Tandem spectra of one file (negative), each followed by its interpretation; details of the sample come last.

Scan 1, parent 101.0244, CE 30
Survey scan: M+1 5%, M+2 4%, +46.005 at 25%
mz:59.014 int:100 "C2H3O2- (loss of C2H2O)"
mz:60.009 int:40
mz:58.038 int:18
mz:73.030 int:14 "C3H5O2- (loss of CO)"
-> Ion formula C4H5O3-; adduct and structure open. RT 5.0 min.

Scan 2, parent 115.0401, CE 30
mz:71.014 int:100 "C3H3O2- (loss of C2H4O)"
mz:115.040 int:5 "C5H7O3- (precursor)"
-> Ion C5H7O3-, likely [M-H]- of C5H8O3; structure open. RT 5.0 min.
Ranked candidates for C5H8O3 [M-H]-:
3-ethenoxypropanoic acid, C=COCCC(=O)O: 4%
3-hydroxycyclobutane-1-carboxylic acid, O=C(O)C1CC(O)C1: 4%
4-methyloxetane-2-carboxylic acid, CC1CC(C(=O)O)O1: 4%
3-hydroxy-2-methylidenebutanoic acid, C=C(C(=O)O)C(C)O: 3%
not listed: 85%

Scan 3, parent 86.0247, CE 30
mz:86.025 int:100 "C3H4NO2- (precursor)"
mz:41.999 int:94 "CNO- (loss of C2H4O)"
mz:58.030 int:38 "C2H4NO- (loss of CO)"
mz:41.003 int:31 "C2HO- (loss of CH3NO)"
mz:44.998 int:26 "CHO2- (loss of C2H3N)"
-> Ion formula C3H4NO2-; adduct and structure open. RT 5.0 min.

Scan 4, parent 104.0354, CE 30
mz:60.009 int:100 "CH2NO2- (loss of C2H4O)"
mz:59.014 int:86 "C2H3O2- (loss of CH3NO)"
mz:74.025 int:52 "C2H4NO2- (loss of CH2O)"
mz:86.991 int:29
mz:85.877 int:29
mz:60.016 int:27
-> Ion C3H6NO3-, likely [M-H]- of C3H7NO3; structure open. RT 5.0 min.
Ranked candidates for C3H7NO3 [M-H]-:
2-nitro-1-propanol, CC(CO)[N+](=O)[O-]: 14%
SERINE, NC(CO)C(=O)O: 10%
3-Nitropropanol, O=[N+]([O-])CCCO: 3%
N,N-bis(hydroxymethyl)formamide, O=CN(CO)CO: 3%
not listed: 70%

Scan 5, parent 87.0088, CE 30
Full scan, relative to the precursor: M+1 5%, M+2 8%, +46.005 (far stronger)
mz:87.009 int:100 "C3H3O3- (precursor)"
mz:41.003 int:10 "C2HO- (loss of CH2O2)"
mz:41.999 int:9
mz:43.019 int:6 "C2H3O- (loss of CO2)"
mz:59.014 int:6 "C2H3O2- (loss of CO)"
mz:43.030 int:5
mz:44.014 int:4
-> Ion formula C3H3O3-; adduct and structure open. RT 5.0 min.

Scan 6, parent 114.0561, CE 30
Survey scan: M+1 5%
mz:114.056 int:100 "C5H8NO2- (precursor)"
mz:71.014 int:2 "C3H3O2- (loss of C2H5N)"
mz:68.050 int:1 "C4H6N- (loss of CH2O2)"
mz:86.025 int:1 "C3H4NO2- (loss of C2H4)"
-> Ion formula C5H8NO2-; adduct and structure open. RT 5.0 min.

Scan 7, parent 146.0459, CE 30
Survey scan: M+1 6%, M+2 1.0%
mz:102.056 int:100 "C4H8NO2- (loss of CO2)"
mz:128.035 int:55 "C5H6NO3- (loss of H2O)"
mz:146.046 int:48 "C5H8NO4- (precursor)"
mz:103.059 int:7
mz:129.039 int:6
-> glutamic acid, NC(CCC(=O)O)C(=O)O; C5H9NO4, [M-H]-. No standard was run. RT 5.0 min.
Ranked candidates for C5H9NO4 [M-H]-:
glutamic acid, NC(CCC(=O)O)C(=O)O: 96%
not listed: 4%

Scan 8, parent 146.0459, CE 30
mz:87.009 int:100 "C3H3O3- (loss of C2H5NO)"
mz:66.010 int:82
mz:108.991 int:69
mz:74.964 int:55
mz:129.019 int:55 "C5H5O4- (loss of NH3)"
mz:68.996 int:50
mz:85.030 int:48 "C4H5O2- (loss of CH3NO2)"
mz:102.056 int:48 "C4H8NO2- (loss of CO2)"
mz:57.035 int:44 "C3H5O- (loss of C2H3NO3)"
mz:76.961 int:44
mz:74.025 int:37 "C2H4NO2- (loss of C3H4O2)"
mz:119.024 int:32
mz:128.035 int:31 "C5H6NO3- (loss of H2O)"
mz:146.048 int:29
mz:101.024 int:28 "C4H5O3- (loss of CH3NO)"
mz:92.013 int:27
mz:41.999 int:19 "CNO-"
mz:71.050 int:15 "C4H7O- (loss of CHNO3)"
mz:118.016 int:15
mz:103.040 int:14 "C4H7O3- (loss of HNCO)"
mz:83.050 int:13
mz:84.046 int:12 "C4H6NO- (loss of CH2O3)"
mz:59.014 int:11 "C2H3O2- (loss of C3H5NO2)"
mz:73.030 int:11 "C3H5O2- (loss of C2H3NO2)"
mz:118.030 int:9
mz:127.040 int:9
mz:99.045 int:8
mz:72.009 int:8 "C2H2NO2- (loss of C3H6O2)"
mz:127.060 int:8
mz:117.021 int:8
mz:126.965 int:7
mz:83.014 int:7 "C4H3O2- (loss of CH5NO2)"
mz:58.030 int:7 "C2H4NO- (loss of C3H4O3)"
mz:94.981 int:7
mz:64.007 int:7
mz:115.041 int:6
-> Ion formula C5H8NO4-; adduct and structure open. RT 5.0 min.

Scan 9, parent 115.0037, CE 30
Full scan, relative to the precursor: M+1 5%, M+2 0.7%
mz:71.014 int:100 "C3H3O2- (loss of CO2)"
mz:68.051 int:40
mz:115.004 int:21 "C4H3O4- (precursor)"
mz:86.025 int:19
-> Ion formula C4H3O4-; adduct and structure open. RT 5.0 min.

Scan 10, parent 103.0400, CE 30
mz:59.014 int:100 "C2H3O2- (loss of C2H4O)"
mz:84.045 int:75
mz:73.029 int:46 "C3H5O2- (loss of CH2O)"
-> Ion formula C4H7O3-; adduct and structure open. RT 5.1 min.

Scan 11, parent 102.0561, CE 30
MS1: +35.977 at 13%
mz:57.035 int:100 "C3H5O- (loss of CH3NO)"
mz:102.056 int:44 "C4H8NO2- (precursor)"
mz:59.014 int:36 "C2H3O2- (loss of C2H5N)"
mz:73.030 int:26 "C3H5O2- (loss of CH3N)"
mz:73.041 int:10
mz:58.038 int:8
mz:56.996 int:8
mz:74.025 int:6 "C2H4NO2- (loss of C2H4)"
mz:41.999 int:5 "CNO- (loss of C3H8O)"
mz:58.030 int:5 "C2H4NO- (loss of C2H4O)"
-> Ion formula C4H8NO2-; adduct and structure open. May be an in-source fragment. RT 5.0 min.

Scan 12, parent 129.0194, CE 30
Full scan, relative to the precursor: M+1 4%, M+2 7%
mz:85.029 int:100 "C4H5O2- (loss of CO2)"
mz:129.019 int:10 "C5H5O4- (precursor)"
-> Ion C5H5O4-, likely [M-H]- of C5H6O4; structure open. RT 5.0 min.
Ranked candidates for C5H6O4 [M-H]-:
Itaconic acid, C=C(CC(=O)O)C(=O)O: 23%
O=C1CCC(C(=O)O)O1: 7%
3-hydroxy-4-oxopent-2-enoic acid, CC(=O)C(O)=CC(=O)O: 7%
not listed: 63%

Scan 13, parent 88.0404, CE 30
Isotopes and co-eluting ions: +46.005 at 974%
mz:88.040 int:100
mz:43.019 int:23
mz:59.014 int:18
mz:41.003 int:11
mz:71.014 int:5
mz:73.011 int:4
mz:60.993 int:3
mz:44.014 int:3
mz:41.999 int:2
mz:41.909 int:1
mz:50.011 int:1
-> No annotation. RT 5.0 min.

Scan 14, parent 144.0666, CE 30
mz:126.056 int:100 "C6H8NO2- (loss of H2O)"
mz:144.067 int:79 "C6H10NO3- (precursor)"
mz:73.030 int:62 "C3H5O2- (loss of C3H5NO)"
mz:108.991 int:56
mz:74.964 int:50
mz:57.035 int:48 "C3H5O- (loss of C3H5NO2)"
mz:87.009 int:41 "C3H3O3- (loss of C3H7N)"
mz:41.999 int:37 "CNO-"
mz:100.077 int:37 "C5H10NO- (loss of CO2)"
mz:68.996 int:32
mz:127.040 int:32 "C6H7O3- (loss of NH3)"
mz:83.050 int:30 "C5H7O- (loss of CH3NO2)"
mz:71.014 int:22 "C3H3O2- (loss of C3H7NO)"
mz:82.030 int:22 "C4H4NO- (loss of C2H6O2)"
mz:84.045 int:21 "C4H6NO- (loss of C2H4O2)"
mz:71.050 int:18 "C4H7O- (loss of C2H3NO2)"
mz:99.926 int:18
mz:99.046 int:18 "C5H7O2- (loss of CH3NO)"
mz:58.030 int:17 "C2H4NO- (loss of C4H6O2)"
mz:117.046 int:16
mz:101.025 int:16 "C4H5O3- (loss of C2H5N)"
mz:83.026 int:15
mz:70.030 int:14 "C3H4NO- (loss of C3H6O2)"
-> Ion formula C6H10NO3-; adduct and structure open. RT 4.9 min.

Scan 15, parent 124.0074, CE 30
mz:124.007 int:100 "C2H6NO3S- (precursor)"
mz:79.957 int:23
mz:78.959 int:13
mz:94.981 int:8 "CH3O3S- (loss of CH3N)"
mz:41.999 int:6 "CNO- (loss of CH6O2S)"
mz:82.030 int:3
mz:67.030 int:3
mz:95.014 int:3
mz:97.029 int:2
mz:81.046 int:2
mz:80.051 int:2
mz:95.976 int:2
mz:69.035 int:2
mz:96.993 int:2
mz:81.035 int:2
mz:56.996 int:2
mz:97.040 int:1
mz:80.965 int:1
-> Ion formula C2H6NO3S-; adduct and structure open. RT 5.0 min.

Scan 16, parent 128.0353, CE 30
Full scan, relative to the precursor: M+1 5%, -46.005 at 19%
mz:85.030 int:100 "C4H5O2- (loss of HNCO)"
mz:128.035 int:13 "C5H6NO3- (precursor)"
-> Ion formula C5H6NO3-; adduct and structure open. RT 5.0 min.

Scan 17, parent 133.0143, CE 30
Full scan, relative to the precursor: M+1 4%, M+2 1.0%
mz:115.004 int:100 "C4H3O4- (loss of H2O)"
mz:133.014 int:50 "C4H5O5- (precursor)"
mz:71.014 int:34 "C3H3O2- (loss of CH2O3)"
mz:72.993 int:8 "C2HO3- (loss of C2H4O2)"
mz:89.024 int:7 "C3H5O3- (loss of CO2)"
-> [M-H]- of Malic acid (C4H6O5); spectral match. O=C(O)CC(O)C(=O)O. RT 5.0 min.

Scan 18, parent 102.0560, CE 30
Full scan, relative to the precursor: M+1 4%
mz:102.056 int:100 "C4H8NO2- (precursor)"
mz:57.035 int:3 "C3H5O- (loss of CH3NO)"
mz:59.014 int:1 "C2H3O2- (loss of C2H5N)"
mz:84.045 int:1 "C4H6NO- (loss of H2O)"
mz:73.030 int:1 "C3H5O2- (loss of CH3N)"
-> Ion formula C4H8NO2-; adduct and structure open. May be an in-source fragment. RT 5.1 min.

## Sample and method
Acquired on: Thermo Orbitrap Exploris 120
This injection: run type: pooled QC; material: Tumor cells; chromatography: HILIC; ACQUITY UPLC BEH Amide (150 x 2.1 mm, 1.7 μm)
Dataset: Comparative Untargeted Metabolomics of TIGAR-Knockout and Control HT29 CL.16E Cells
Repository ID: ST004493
